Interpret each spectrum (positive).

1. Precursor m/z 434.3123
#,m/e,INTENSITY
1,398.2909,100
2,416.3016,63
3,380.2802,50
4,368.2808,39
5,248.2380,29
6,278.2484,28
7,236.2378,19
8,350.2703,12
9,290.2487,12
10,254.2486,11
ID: Ion C22H44NO7+, likely [M+H]+ of C22H43NO7; structure open. RT = 254 s.
Peak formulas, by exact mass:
m/z 236.2378 C16H30N+
m/z 254.2486 C16H32NO+
m/z 290.2487 C19H32NO+
m/z 350.2703 C21H36NO3+
m/z 368.2808 C21H38NO4+
m/z 380.2802 C22H38NO4+
m/z 398.2909 C22H40NO5+
m/z 416.3016 C22H42NO6+

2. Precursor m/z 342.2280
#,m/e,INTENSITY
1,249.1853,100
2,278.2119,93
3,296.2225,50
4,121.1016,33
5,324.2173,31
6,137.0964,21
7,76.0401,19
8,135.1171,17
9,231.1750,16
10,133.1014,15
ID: Ion C18H32NO5+, likely [M+H]+ of C18H31NO5; structure open. RT = 288 s.
Peak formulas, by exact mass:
m/z 76.0401 C2H6NO2+
m/z 121.1016 C9H13+
m/z 133.1014 C10H13+
m/z 135.1171 C10H15+
m/z 137.0964 C9H13O+
m/z 231.1750 C16H23O+
m/z 249.1853 C16H25O2+
m/z 278.2119 C17H28NO2+
m/z 296.2225 C17H30NO3+

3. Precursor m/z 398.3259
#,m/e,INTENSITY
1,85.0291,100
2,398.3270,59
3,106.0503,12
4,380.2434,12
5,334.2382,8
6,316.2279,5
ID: acylcarnitine; CAR 16:1; C23H43NO4; [M+H]+. RT = 296 s.
Peak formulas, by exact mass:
m/z 85.0291 C4H5O2+
m/z 106.0503 C3H8NO3+
m/z 398.3270 C23H44NO4+ precursor

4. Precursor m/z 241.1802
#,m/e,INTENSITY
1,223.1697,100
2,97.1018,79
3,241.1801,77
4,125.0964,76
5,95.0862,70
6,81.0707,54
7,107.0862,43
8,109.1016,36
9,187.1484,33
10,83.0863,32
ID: Ion formula C14H25O3+; adduct and structure open. RT = 247 s.
Peak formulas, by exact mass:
m/z 81.0707 C6H9+
m/z 83.0863 C6H11+
m/z 95.0862 C7H11+
m/z 97.1018 C7H13+
m/z 107.0862 C8H11+
m/z 109.1016 C8H13+
m/z 125.0964 C8H13O+
m/z 187.1484 C14H19+
m/z 223.1697 C14H23O2+
m/z 241.1801 C14H25O3+ precursor

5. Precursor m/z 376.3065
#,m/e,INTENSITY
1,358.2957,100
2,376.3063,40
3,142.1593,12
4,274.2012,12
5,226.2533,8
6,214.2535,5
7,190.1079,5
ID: Ion formula C20H42NO5+; adduct and structure open. Class: Organooxygen compounds. RT = 243 s.
Peak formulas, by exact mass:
m/z 142.1593 C9H20N+
m/z 190.1079 C8H16NO4+
m/z 214.2535 C14H32N+
m/z 226.2533 C15H32N+
m/z 358.2957 C20H40NO4+
m/z 376.3063 C20H42NO5+ precursor

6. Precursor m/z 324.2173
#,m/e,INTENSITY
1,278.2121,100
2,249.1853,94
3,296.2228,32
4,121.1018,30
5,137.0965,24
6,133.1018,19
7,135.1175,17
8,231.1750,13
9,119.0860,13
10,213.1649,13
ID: Ion formula C18H30NO4+; adduct and structure open. Co-elutes with scan 2, which gives this ion as a fragment: possibly formed in the source. RT = 289 s.
Peak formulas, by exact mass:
m/z 119.0860 C9H11+
m/z 121.1018 C9H13+
m/z 133.1018 C10H13+
m/z 135.1175 C10H15+
m/z 137.0965 C9H13O+
m/z 213.1649 C16H21+
m/z 231.1750 C16H23O+
m/z 249.1853 C16H25O2+
m/z 278.2121 C17H28NO2+
m/z 296.2228 C17H30NO3+

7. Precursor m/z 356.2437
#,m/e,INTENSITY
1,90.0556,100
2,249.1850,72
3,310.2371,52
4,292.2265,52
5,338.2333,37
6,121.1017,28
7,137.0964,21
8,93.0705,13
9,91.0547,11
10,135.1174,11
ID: Ion C19H34NO5+, likely [M+H]+ of C19H33NO5; structure open. RT = 295 s.
Peak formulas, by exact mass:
m/z 90.0556 C3H8NO2+
m/z 91.0547 C7H7+
m/z 93.0705 C7H9+
m/z 121.1017 C9H13+
m/z 135.1174 C10H15+
m/z 137.0964 C9H13O+
m/z 338.2333 C19H32NO4+

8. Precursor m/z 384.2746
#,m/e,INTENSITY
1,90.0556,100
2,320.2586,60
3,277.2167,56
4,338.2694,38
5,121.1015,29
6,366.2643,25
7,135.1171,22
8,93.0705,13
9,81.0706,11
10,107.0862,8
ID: Ion C21H38NO5+, likely [M+H]+ of C21H37NO5; structure open. RT = 324 s.
Peak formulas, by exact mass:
m/z 81.0706 C6H9+
m/z 90.0556 C3H8NO2+
m/z 93.0705 C7H9+
m/z 107.0862 C8H11+
m/z 121.1015 C9H13+
m/z 135.1171 C10H15+
m/z 277.2167 C18H29O2+
m/z 338.2694 C20H36NO3+

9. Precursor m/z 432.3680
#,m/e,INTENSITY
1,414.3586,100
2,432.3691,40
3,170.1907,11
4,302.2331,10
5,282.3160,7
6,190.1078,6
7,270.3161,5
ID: Ion C24H50NO5+, likely [M+H]+ of C24H49NO5; structure open. RT = 281 s.
Peak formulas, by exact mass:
m/z 170.1907 C11H24N+
m/z 190.1078 C8H16NO4+
m/z 270.3161 C18H40N+
m/z 282.3160 C19H40N+
m/z 302.2331 C16H32NO4+
m/z 414.3586 C24H48NO4+
m/z 432.3691 C24H50NO5+ precursor

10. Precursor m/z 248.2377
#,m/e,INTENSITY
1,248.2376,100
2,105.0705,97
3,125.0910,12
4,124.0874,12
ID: Ion formula C17H30N+; adduct and structure open. RT = 261 s.
Peak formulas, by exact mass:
m/z 105.0705 C8H9+
m/z 248.2376 C17H30N+ precursor

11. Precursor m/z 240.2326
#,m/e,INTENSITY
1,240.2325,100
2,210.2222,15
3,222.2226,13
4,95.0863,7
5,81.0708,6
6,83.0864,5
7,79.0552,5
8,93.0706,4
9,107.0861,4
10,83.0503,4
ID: Ion formula C15H30NO+; adduct and structure open. RT = 252 s.
Peak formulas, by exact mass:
m/z 79.0552 C6H7+
m/z 81.0708 C6H9+
m/z 83.0503 C5H7O+
m/z 83.0864 C6H11+
m/z 93.0706 C7H9+
m/z 95.0863 C7H11+
m/z 107.0861 C8H11+
m/z 210.2222 C14H28N+
m/z 222.2226 C15H28N+
m/z 240.2325 C15H30NO+ precursor

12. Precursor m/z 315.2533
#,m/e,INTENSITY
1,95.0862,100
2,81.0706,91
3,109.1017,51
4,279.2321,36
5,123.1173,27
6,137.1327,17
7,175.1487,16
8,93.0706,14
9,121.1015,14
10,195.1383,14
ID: Ion C18H35O4+, likely [M+H]+ of C18H34O4; structure open. RT = 314 s.
Chance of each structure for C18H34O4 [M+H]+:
18-hydroxy-(9,10)-epoxy-octadecanoate, O=C(O)CCCCCCCC1OC1CCCCCCCCO, p=0.10
not listed, p=0.90
Peak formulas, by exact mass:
m/z 81.0706 C6H9+
m/z 93.0706 C7H9+
m/z 95.0862 C7H11+
m/z 109.1017 C8H13+
m/z 121.1015 C9H13+
m/z 123.1173 C9H15+
m/z 137.1327 C10H17+

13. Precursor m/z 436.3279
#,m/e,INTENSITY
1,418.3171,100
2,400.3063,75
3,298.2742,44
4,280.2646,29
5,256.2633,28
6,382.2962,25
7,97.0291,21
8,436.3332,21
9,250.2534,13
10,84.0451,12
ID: Ion C22H46NO7+, likely [M+H]+ of C22H45NO7; structure open. RT = 260 s.
Peak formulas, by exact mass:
m/z 84.0451 C4H6NO+
m/z 97.0291 C5H5O2+
m/z 382.2962 C22H40NO4+
m/z 400.3063 C22H42NO5+
m/z 418.3171 C22H44NO6+
m/z 436.3332 C22H46NO7+ precursor

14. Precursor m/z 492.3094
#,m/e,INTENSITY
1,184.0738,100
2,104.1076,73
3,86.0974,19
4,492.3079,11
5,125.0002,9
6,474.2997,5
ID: lysophosphatidylcholine; LPC 16:2; C24H46NO7P; [M+H]+. RT = 304 s.
Peak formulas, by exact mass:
m/z 86.0974 C5H12N+
m/z 104.1076 C5H14NO+
m/z 125.0002 C2H6O4P+
m/z 184.0738 C5H15NO4P+
m/z 474.2997 C24H45NO6P+
m/z 492.3079 C24H47NO7P+ precursor

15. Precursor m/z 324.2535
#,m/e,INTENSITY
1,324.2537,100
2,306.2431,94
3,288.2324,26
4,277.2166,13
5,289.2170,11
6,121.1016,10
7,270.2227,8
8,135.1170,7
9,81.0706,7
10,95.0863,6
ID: Ion formula C19H34NO3+; adduct and structure open. RT = 312 s.
Peak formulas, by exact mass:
m/z 81.0706 C6H9+
m/z 95.0863 C7H11+
m/z 121.1016 C9H13+
m/z 135.1170 C10H15+
m/z 270.2227 C19H28N+
m/z 277.2166 C18H29O2+
m/z 289.2170 C19H29O2+
m/z 306.2431 C19H32NO2+
m/z 324.2537 C19H34NO3+ precursor

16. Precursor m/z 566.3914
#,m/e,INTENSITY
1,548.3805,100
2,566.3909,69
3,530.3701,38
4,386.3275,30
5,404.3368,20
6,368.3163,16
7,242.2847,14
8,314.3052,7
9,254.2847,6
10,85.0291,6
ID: Ion C28H56NO10+, likely [M+H]+ of C28H55NO10; structure open. Class: Organooxygen compounds. RT = 251 s.
Peak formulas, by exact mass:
m/z 85.0291 C4H5O2+
m/z 242.2847 C16H36N+
m/z 254.2847 C17H36N+
m/z 386.3275 C22H44NO4+
m/z 530.3701 C28H52NO8+
m/z 548.3805 C28H54NO9+
m/z 566.3909 C28H56NO10+ precursor

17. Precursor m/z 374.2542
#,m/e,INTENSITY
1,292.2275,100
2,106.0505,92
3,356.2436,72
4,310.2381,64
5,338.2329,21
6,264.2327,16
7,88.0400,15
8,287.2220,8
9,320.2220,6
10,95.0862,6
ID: Ion C19H36NO6+, likely [M+H]+ of C19H35NO6; structure open. RT = 288 s.
Chance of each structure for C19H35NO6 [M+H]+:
O=C(O)CCCCCCCCCCCCCCC(=O)NC(CO)C(=O)O (in silico), p=0.20
not listed, p=0.80
Peak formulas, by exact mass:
m/z 88.0400 C3H6NO2+
m/z 95.0862 C7H11+
m/z 106.0505 C3H8NO3+
m/z 264.2327 C17H30NO+
m/z 292.2275 C18H30NO2+
m/z 310.2381 C18H32NO3+
m/z 356.2436 C19H34NO5+

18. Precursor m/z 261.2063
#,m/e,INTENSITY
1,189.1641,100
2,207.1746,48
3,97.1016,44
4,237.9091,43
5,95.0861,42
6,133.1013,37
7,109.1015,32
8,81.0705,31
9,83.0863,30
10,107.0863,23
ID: Ion C14H29O4+, likely [M+H]+ of C14H28O4; structure open. RT = 242 s.
Peak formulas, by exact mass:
m/z 81.0705 C6H9+
m/z 83.0863 C6H11+
m/z 95.0861 C7H11+
m/z 97.1016 C7H13+
m/z 107.0863 C8H11+
m/z 109.1015 C8H13+
m/z 133.1013 C10H13+
m/z 189.1641 C14H21+
m/z 207.1746 C14H23O+

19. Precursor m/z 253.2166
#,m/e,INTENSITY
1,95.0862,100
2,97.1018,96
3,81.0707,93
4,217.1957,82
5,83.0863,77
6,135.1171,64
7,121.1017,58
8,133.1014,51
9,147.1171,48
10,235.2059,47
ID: Ion formula C16H29O2+; adduct and structure open. RT = 269 s.
Peak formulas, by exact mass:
m/z 81.0707 C6H9+
m/z 83.0863 C6H11+
m/z 95.0862 C7H11+
m/z 97.1018 C7H13+
m/z 121.1017 C9H13+
m/z 133.1014 C10H13+
m/z 135.1171 C10H15+
m/z 217.1957 C16H25+
m/z 235.2059 C16H27O+

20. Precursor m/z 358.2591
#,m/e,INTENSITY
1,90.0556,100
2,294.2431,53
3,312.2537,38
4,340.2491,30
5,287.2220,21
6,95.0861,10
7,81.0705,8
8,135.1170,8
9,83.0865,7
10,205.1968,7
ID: Ion C19H36NO5+, likely [M+H]+ of C19H35NO5; structure open. RT = 307 s.
Chance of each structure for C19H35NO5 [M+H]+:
16-[[(1S)-1-carboxyethyl]amino]-16-oxohexadecanoic acid, CC(NC(=O)CCCCCCCCCCCCCCC(=O)O)C(=O)O (in silico), p=0.22
not listed, p=0.78
Peak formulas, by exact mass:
m/z 81.0705 C6H9+
m/z 83.0865 C6H11+
m/z 90.0556 C3H8NO2+
m/z 95.0861 C7H11+
m/z 135.1170 C10H15+
m/z 205.1968 C15H25+
m/z 287.2220 C16H31O4+
m/z 312.2537 C18H34NO3+
m/z 340.2491 C19H34NO4+

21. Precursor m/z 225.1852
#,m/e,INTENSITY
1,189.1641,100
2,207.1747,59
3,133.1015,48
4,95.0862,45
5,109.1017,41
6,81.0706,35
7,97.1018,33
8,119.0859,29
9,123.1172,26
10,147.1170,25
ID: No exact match. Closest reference: 12-Hydroxy lauric acid, O=C(O)CCCCCCCCCCCO ([M+H-H2O]+ 199.1693), shifted by +26.0157 (+C2H2). (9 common, 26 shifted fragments) Ion formula C14H25O2+. Probably C2H2 more (two carbons and a double bond); the site is not known. The link is tentative. RT = 307 s.
Peak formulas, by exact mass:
m/z 81.0706 C6H9+
m/z 95.0862 C7H11+
m/z 97.1018 C7H13+
m/z 109.1017 C8H13+
m/z 119.0859 C9H11+
m/z 123.1172 C9H15+
m/z 147.1170 C11H15+
m/z 189.1641 C14H21+
m/z 207.1747 C14H23O+

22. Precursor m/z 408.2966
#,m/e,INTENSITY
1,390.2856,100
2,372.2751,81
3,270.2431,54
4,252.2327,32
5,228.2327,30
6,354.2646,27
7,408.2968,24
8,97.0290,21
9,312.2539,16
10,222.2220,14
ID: Ion C20H42NO7+, likely [M+H]+ of C20H41NO7; structure open. RT = 240 s.
Chance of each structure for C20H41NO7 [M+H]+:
CCCCCCCCCCCC(O)C(CO)NC(C=O)C(O)C(O)C(O)CO (in silico), p=0.10
not listed, p=0.90
Peak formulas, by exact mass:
m/z 97.0290 C5H5O2+
m/z 222.2220 C15H28N+
m/z 228.2327 C14H30NO+
m/z 270.2431 C16H32NO2+
m/z 312.2539 C18H34NO3+
m/z 354.2646 C20H36NO4+
m/z 372.2751 C20H38NO5+
m/z 390.2856 C20H40NO6+
m/z 408.2968 C20H42NO7+ precursor

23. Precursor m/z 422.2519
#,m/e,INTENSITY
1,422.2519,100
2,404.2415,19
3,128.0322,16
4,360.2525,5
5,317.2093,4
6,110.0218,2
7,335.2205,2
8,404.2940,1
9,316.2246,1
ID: Ion C21H37NNaO6+, likely [M+Na]+ of C21H37NO6; structure open. RT = 303 s.
Peak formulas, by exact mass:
m/z 110.0218 C3H5NNaO2+
m/z 128.0322 C3H7NNaO3+
m/z 317.2093 C18H30NaO3+
m/z 335.2205 C18H32NaO4+
m/z 360.2525 C20H35NNaO3+
m/z 404.2415 C21H35NNaO5+
m/z 422.2519 C21H37NNaO6+ precursor

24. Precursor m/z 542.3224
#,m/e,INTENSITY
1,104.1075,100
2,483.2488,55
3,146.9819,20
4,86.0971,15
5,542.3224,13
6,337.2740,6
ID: Ion formula C26H50NNaO7P+; adduct and structure open. RT = 329 s.
Peak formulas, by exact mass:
m/z 86.0971 C5H12N+
m/z 104.1075 C5H14NO+
m/z 146.9819 C2H5NaO4P+
m/z 337.2740 C19H38NaO3+
m/z 483.2488 C23H41NaO7P+
m/z 542.3224 C26H50NNaO7P+ precursor

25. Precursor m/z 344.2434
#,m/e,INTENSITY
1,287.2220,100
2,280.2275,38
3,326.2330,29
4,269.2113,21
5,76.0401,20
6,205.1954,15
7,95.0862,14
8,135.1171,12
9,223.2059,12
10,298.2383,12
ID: Ion C18H34NO5+, likely [M+H]+ of C18H33NO5; structure open. RT = 299 s.
Chance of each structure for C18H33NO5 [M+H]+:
16-(carboxymethylamino)-16-oxohexadecanoic acid, O=C(O)CCCCCCCCCCCCCCC(=O)NCC(=O)O (in silico), p=0.22
not listed, p=0.78
Peak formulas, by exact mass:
m/z 76.0401 C2H6NO2+
m/z 95.0862 C7H11+
m/z 135.1171 C10H15+
m/z 205.1954 C15H25+
m/z 223.2059 C15H27O+
m/z 280.2275 C17H30NO2+
m/z 287.2220 C16H31O4+
m/z 298.2383 C17H32NO3+
m/z 326.2330 C18H32NO4+

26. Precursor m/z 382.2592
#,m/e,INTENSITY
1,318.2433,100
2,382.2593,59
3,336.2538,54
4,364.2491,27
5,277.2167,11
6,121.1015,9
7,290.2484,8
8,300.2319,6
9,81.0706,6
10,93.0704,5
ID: Tentative composition C21H36NO5+. RT = 303 s.
Peak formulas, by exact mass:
m/z 81.0706 C6H9+
m/z 93.0704 C7H9+
m/z 121.1015 C9H13+
m/z 277.2167 C18H29O2+
m/z 290.2484 C19H32NO+
m/z 318.2433 C20H32NO2+
m/z 336.2538 C20H34NO3+
m/z 364.2491 C21H34NO4+
m/z 382.2593 C21H36NO5+ precursor

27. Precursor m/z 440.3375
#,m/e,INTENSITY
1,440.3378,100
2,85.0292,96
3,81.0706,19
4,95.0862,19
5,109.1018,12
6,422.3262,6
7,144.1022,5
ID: [M+H]+ of CAR 18:2;O, C25H45NO5 (rule-based lipid annotation). RT = 263 s.
Peak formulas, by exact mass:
m/z 81.0706 C6H9+
m/z 85.0292 C4H5O2+
m/z 95.0862 C7H11+
m/z 109.1018 C8H13+
m/z 144.1022 C7H14NO2+
m/z 440.3378 C25H46NO5+ precursor

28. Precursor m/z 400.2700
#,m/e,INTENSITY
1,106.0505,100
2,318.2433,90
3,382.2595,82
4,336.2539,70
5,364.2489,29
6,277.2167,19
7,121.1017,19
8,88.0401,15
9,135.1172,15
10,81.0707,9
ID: Ion C21H38NO6+, likely [M+H]+ of C21H37NO6; structure open. RT = 302 s.
Peak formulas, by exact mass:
m/z 81.0707 C6H9+
m/z 88.0401 C3H6NO2+
m/z 106.0505 C3H8NO3+
m/z 121.1017 C9H13+
m/z 135.1172 C10H15+
m/z 277.2167 C18H29O2+
m/z 318.2433 C20H32NO2+
m/z 336.2539 C20H34NO3+
m/z 364.2489 C21H34NO4+
m/z 382.2595 C21H36NO5+

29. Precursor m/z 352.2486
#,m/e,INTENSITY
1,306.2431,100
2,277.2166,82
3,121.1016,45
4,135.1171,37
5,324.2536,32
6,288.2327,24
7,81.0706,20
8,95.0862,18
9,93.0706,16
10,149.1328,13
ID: Ion formula C20H34NO4+; adduct and structure open. RT = 315 s.
Peak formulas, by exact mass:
m/z 81.0706 C6H9+
m/z 93.0706 C7H9+
m/z 95.0862 C7H11+
m/z 121.1016 C9H13+
m/z 135.1171 C10H15+
m/z 149.1328 C11H17+
m/z 277.2166 C18H29O2+
m/z 288.2327 C19H30NO+
m/z 306.2431 C19H32NO2+

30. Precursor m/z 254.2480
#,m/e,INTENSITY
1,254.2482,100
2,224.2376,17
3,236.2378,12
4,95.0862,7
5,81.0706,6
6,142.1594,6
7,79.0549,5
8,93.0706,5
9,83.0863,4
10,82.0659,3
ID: Ion formula C16H32NO+; adduct and structure open. RT = 265 s.
Peak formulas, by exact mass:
m/z 79.0549 C6H7+
m/z 81.0706 C6H9+
m/z 82.0659 C5H8N+
m/z 83.0863 C6H11+
m/z 93.0706 C7H9+
m/z 95.0862 C7H11+
m/z 142.1594 C9H20N+
m/z 224.2376 C15H30N+
m/z 236.2378 C16H30N+
m/z 254.2482 C16H32NO+ precursor

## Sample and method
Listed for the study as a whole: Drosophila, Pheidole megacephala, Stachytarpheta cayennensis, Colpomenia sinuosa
MS platform: Q Exactive
Preparation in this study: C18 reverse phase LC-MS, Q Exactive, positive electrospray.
Extract: methanol-water (4:1)
Method: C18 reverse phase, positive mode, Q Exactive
Material: insect
Latitude and longitude as deposited: 21.63 N, 158.04 W
Project: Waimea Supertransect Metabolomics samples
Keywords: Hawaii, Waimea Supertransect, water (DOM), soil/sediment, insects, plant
